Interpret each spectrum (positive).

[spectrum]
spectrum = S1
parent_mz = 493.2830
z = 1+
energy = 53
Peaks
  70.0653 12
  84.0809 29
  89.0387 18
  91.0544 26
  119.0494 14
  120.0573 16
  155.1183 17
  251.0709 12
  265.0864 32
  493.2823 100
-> Main product ions: 265.0864 C17H13O3+, 91.0544 C7H7+, 84.0809 C5H10N+. Likely formula C28H36N4O4 ([M+H]+, ion C28H37N4O4+). Retention 17.7 min.
Possible structures for C28H36N4O4 [M+H]+ (probability): 10% O=C1C2c3cc(ccc3OC2c2ccc(O)cc2)C2CC(O)=NCCCN1CCCCNCCCN2; 4% O=C1CC2NCCCNCCCCN(CCCN1)C(=O)C=Cc1ccc(O)c(c1)Oc1ccc2cc1; 86% something else

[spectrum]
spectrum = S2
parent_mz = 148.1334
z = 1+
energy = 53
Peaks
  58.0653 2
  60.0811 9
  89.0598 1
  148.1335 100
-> Assigned ions: 60.0811 C3H10N+, 58.0653 C3H8N+. The ion is C7H18NO2+. Class: Organonitrogen compounds. Retention 17.7 min.
Possible structures for C7H18NO2 [M]+ (probability): 14% 2-(2-hydroxyethoxy)ethyl-trimethylazanium, C[N+](C)(C)CCOCCO; 8% CC(O)C(O)C[N+](C)(C)C (in silico); 5% 2,4-dihydroxybutyl(trimethyl)azanium, C[N+](C)(C)CC(O)CCO; 73% something else

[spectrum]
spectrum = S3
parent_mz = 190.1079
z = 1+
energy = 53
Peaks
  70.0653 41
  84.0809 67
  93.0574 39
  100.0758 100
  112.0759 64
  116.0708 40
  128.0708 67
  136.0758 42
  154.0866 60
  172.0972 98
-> Fragments: 172.0972 C8H14NO3+, 100.0758 C5H10NO+. The ion is C8H16NO4+. Retention 17.7 min.

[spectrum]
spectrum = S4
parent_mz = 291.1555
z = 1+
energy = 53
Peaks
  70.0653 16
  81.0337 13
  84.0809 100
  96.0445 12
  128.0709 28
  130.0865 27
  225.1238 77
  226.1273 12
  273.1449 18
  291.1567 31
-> Fragment formulas: 225.1238 C11H17N2O3+, 128.0709 C6H10NO2+, 84.0809 C5H10N+. The ion is C12H23N2O6+. Retention 17.7 min.

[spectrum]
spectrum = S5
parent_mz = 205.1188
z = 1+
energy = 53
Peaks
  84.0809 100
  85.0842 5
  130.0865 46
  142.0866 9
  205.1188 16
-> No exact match. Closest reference: N-Methyllysine, CNCCCCC(N)C(=O)O ([M+H]+ 161.1285), shifted by +43.9898 (+CO2). That gives C8H16N2O4 ([M+H]+). Most simply a carboxyl group added, position undetermined. Retention 17.8 min.

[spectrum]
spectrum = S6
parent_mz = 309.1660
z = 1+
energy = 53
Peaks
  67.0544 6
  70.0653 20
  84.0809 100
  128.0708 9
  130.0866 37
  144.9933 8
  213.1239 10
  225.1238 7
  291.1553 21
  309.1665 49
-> Peaks explained: 291.1553 C12H23N2O6+, 130.0866 C6H12NO2+, 84.0809 C5H10N+. Likely formula C12H24N2O7 ([M+H]+, ion C12H25N2O7+). Retention 17.8 min.
Possible structures for C12H24N2O7 [M+H]+ (probability): 28% fructosyl-lysine, NC(CCCCNCC(=O)C(O)C(O)C(O)CO)C(=O)O; 7% NCCCCC(NCC1(O)OC(CO)C(O)C1O)C(=O)O; 5% NC(CCCCNCC1(O)OCC(O)C(O)C1O)C(=O)O; 5% NCCCCC(NCC(=O)C(O)C(O)C(O)CO)C(=O)O; 4% NCCCCC(NCC1(O)OCC(O)C(O)C1O)C(=O)O; 51% something else

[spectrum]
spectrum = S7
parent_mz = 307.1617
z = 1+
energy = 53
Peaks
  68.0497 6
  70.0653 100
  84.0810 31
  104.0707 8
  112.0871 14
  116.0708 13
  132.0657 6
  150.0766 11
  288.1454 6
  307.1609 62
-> Main product ions: 150.0766 C5H12NO4+, 116.0708 C5H10NO2+, 112.0871 C5H10N3+, 104.0707 C4H10NO2+, 84.0810 C5H10N+, 70.0653 C4H8N+. Tentative composition C11H23N4O6+. Retention 17.8 min.

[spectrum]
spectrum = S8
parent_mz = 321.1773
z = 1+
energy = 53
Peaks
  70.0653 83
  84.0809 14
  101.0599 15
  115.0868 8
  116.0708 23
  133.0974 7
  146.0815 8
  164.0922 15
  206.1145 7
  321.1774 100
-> Fragment formulas: 164.0922 C6H14NO4+, 146.0815 C6H12NO3+, 116.0708 C5H10NO2+, 101.0599 C5H9O2+, 84.0809 C5H10N+, 70.0653 C4H8N+. Likely formula C12H24N4O6 ([M+H]+, ion C12H25N4O6+). Class: Carboxylic acids and derivatives. Retention 17.8 min.

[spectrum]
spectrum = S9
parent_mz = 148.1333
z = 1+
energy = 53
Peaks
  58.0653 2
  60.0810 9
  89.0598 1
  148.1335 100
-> Peaks explained: 60.0810 C3H10N+, 58.0653 C3H8N+. The ion is C7H18NO2+. Class: Organonitrogen compounds. Retention 17.9 min.
Possible structures for C7H18NO2 [M]+ (probability): 14% 2-(2-hydroxyethoxy)ethyl-trimethylazanium, C[N+](C)(C)CCOCCO; 8% CC(O)C(O)C[N+](C)(C)C (in silico); 5% 2,4-dihydroxybutyl(trimethyl)azanium, C[N+](C)(C)CC(O)CCO; 73% something else

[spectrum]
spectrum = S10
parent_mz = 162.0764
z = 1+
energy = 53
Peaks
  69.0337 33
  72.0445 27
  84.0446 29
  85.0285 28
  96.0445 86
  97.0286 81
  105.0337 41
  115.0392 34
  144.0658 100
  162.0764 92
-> Peaks explained: 144.0658 C6H10NO3+, 115.0392 C5H7O3+, 97.0286 C5H5O2+, 96.0445 C5H6NO+, 84.0446 C4H6NO+, 69.0337 C4H5O+. The ion is C6H12NO4+. Retention 17.9 min.

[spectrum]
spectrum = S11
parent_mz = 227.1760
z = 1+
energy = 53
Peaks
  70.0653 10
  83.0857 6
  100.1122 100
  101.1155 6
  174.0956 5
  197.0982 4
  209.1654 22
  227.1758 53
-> Assigned ions: 209.1654 C12H21N2O+, 100.1122 C6H14N+, 70.0653 C4H8N+. The ion is C12H23N2O2+. Retention 17.9 min.

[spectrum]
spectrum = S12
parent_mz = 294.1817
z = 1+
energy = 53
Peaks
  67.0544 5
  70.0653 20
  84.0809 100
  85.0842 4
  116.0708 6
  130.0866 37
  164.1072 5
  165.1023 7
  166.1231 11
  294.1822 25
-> Main product ions: 166.1231 C10H16NO+, 165.1023 C9H13N2O+, 130.0866 C6H12NO2+, 116.0708 C5H10NO2+, 84.0809 C5H10N+, 70.0653 C4H8N+. The ion is C15H24N3O3+. Class: Carboxylic acids and derivatives. Retention 17.9 min.

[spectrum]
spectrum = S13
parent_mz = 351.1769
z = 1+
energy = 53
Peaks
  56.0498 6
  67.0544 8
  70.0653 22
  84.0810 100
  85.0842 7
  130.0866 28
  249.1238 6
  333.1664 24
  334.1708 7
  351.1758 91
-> Main product ions: 333.1664 C14H25N2O7+, 130.0866 C6H12NO2+, 84.0810 C5H10N+. Likely formula C14H26N2O8 ([M+H]+, ion C14H27N2O8+). Retention 17.9 min.

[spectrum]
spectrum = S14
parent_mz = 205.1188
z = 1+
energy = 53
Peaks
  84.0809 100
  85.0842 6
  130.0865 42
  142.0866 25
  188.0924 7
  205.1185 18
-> Assigned ions: 142.0866 C7H12NO2+, 130.0865 C6H12NO2+, 84.0809 C5H10N+. C8H16N2O4, seen as [M+H]+. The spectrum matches CML - carboxymethyl lysine, NC(CCCCNCC(=O)O)C(=O)O (MSI level 2). Belongs to Carboxylic acids and derivatives. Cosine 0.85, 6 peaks. Retention 17.9 min.

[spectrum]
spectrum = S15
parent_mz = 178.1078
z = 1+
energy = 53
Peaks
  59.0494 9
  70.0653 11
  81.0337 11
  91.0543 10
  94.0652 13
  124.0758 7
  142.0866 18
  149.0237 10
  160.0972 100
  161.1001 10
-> Assigned ions: 160.0972 C7H14NO3+, 142.0866 C7H12NO2+, 94.0652 C6H8N+. Likely formula C7H15NO4 ([M+H]+, ion C7H16NO4+). Class: Organooxygen compounds. Retention 17.9 min.

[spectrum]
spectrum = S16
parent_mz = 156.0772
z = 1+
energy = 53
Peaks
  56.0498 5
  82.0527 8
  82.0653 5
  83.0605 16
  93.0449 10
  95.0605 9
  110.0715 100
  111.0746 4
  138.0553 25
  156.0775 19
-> The precursor loses CH2O2 (formic acid (or H2O + CO)) to 110.0715. Diagnostic: 110.0715 histidine immonium. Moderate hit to histidine, NC(Cc1cnc[nH]1)C(=O)O; C6H9N3O2 as [M+H]+. The formula is firmer than the structure. Class: Organic acids and derivatives > Carboxylic acids and derivatives. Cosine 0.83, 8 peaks. Retention 17.9 min.

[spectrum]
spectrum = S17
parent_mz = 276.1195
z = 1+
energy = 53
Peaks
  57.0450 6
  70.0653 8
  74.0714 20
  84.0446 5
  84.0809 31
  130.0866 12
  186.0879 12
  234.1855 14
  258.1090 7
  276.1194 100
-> Assigned ions: 186.0879 C7H12N3O3+, 130.0866 C6H12NO2+, 84.0809 C5H10N+, 70.0653 C4H8N+. The ion is C10H18N3O6+. Retention 17.9 min.

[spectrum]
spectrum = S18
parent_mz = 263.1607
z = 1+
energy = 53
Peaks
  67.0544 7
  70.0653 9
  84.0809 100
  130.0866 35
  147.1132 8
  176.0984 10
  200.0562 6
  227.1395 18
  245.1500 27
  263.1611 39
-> Fragment formulas: 130.0866 C6H12NO2+, 84.0809 C5H10N+. Likely formula C11H22N2O5 ([M+H]+, ion C11H23N2O5+). Class: Carboxylic acids and derivatives. Retention 17.9 min.

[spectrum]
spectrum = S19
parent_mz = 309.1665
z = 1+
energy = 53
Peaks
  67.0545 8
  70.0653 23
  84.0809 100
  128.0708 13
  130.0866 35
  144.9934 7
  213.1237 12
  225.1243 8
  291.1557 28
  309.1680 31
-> Peaks explained: 291.1557 C12H23N2O6+, 130.0866 C6H12NO2+, 84.0809 C5H10N+, 70.0653 C4H8N+. Likely formula C12H24N2O7 ([M+H]+, ion C12H25N2O7+). Retention 17.9 min.
Possible structures for C12H24N2O7 [M+H]+ (probability): 28% fructosyl-lysine, NC(CCCCNCC(=O)C(O)C(O)C(O)CO)C(=O)O; 7% NCCCCC(NCC1(O)OC(CO)C(O)C1O)C(=O)O; 5% NC(CCCCNCC1(O)OCC(O)C(O)C1O)C(=O)O; 5% NCCCCC(NCC(=O)C(O)C(O)C(O)CO)C(=O)O; 4% NCCCCC(NCC1(O)OCC(O)C(O)C1O)C(=O)O; 51% something else

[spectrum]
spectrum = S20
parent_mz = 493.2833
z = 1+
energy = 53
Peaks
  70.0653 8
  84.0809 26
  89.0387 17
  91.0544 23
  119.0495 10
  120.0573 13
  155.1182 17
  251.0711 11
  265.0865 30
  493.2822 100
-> Fragments: 265.0865 C17H13O3+, 91.0544 C7H7+, 84.0809 C5H10N+. Likely formula C28H36N4O4 ([M+H]+, ion C28H37N4O4+). Retention 18.0 min.
Possible structures for C28H36N4O4 [M+H]+ (probability): 10% O=C1C2c3cc(ccc3OC2c2ccc(O)cc2)C2CC(O)=NCCCN1CCCCNCCCN2; 4% O=C1CC2NCCCNCCCCN(CCCN1)C(=O)C=Cc1ccc(O)c(c1)Oc1ccc2cc1; 86% something else

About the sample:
Source given for the study: Mus musculus
Instrument: Thermo Q Exactive Orbitrap
Sample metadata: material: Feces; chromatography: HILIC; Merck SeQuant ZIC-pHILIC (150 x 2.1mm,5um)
Dataset: Human to mouse microbiota transfer model demonstrates disease-modifying effects of the short-chain fatty acid biotherapy modified microbiota
